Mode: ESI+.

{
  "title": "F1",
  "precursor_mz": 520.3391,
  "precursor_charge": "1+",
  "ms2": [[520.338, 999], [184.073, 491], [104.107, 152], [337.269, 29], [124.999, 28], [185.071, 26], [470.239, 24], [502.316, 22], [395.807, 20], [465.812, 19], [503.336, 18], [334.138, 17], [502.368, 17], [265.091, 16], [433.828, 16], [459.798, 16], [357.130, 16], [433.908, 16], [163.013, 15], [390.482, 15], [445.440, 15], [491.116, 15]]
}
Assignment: [M+H]+ of LPC 18:2, C26H50NO7P (rule-based lipid annotation). Eluted at 7.0 min.
Peak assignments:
104.107 C5H14NO+
124.999 C2H6O4P+
184.073 C5H15NO4P+
520.338 C26H51NO7P+ precursor

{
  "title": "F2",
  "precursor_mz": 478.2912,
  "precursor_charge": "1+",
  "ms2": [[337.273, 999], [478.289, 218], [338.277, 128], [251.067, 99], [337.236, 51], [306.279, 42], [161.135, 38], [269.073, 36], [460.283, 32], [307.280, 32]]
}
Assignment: Fragments are those of a lysophosphatidylethanolamine. Mass fits LPE 18:2, C23H44NO7P, as [M+H]+. Double-bond position and branching are not determined. Eluted at 6.7 min.
Peak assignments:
251.067 C9H16O6P+
306.279 C20H36NO+
337.236 C20H33O4+
337.273 C21H37O3+
478.289 C23H45NO7P+ precursor

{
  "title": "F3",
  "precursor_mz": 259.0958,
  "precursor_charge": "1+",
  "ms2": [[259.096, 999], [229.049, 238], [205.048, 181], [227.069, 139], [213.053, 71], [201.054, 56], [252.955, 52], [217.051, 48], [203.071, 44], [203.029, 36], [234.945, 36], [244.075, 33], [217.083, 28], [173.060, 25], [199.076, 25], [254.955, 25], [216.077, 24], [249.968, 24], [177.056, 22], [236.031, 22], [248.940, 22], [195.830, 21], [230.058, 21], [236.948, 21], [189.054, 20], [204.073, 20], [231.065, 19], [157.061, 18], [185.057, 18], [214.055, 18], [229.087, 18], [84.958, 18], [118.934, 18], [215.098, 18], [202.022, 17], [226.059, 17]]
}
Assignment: C15H15O4+; most likely C15H14O4 as [M+H]+. No structure assigned. Eluted at 6.5 min.
Candidates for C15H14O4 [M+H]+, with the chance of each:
Xanthoxyletin, COc1c2c(cc3oc(=O)ccc13)OC(C)(C)C=C2 0.24
5-Methoxyseselin, COc1cc2c(c3oc(=O)ccc13)C=CC(C)(C)O2 0.07
something else 0.69
Peak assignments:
173.060 C11H9O2+
189.054 C11H9O3+
199.076 C13H11O2+
201.054 C12H9O3+
203.071 C12H11O3+
205.048 C11H9O4+
213.053 C13H9O3+
217.051 C12H9O4+
227.069 C14H11O3+
229.049 C13H9O4+
229.087 C14H13O3+
231.065 C13H11O4+
259.096 C15H15O4+ precursor

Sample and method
Species: Citrus sinensis
Instrument: maXis 4G
Preparation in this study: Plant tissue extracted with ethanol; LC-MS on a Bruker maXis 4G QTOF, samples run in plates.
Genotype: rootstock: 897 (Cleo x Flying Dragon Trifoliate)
Strain: Ruby Red
Health: Unclassified
Hlb disease rating: 2.5
Material: Budwood
Study: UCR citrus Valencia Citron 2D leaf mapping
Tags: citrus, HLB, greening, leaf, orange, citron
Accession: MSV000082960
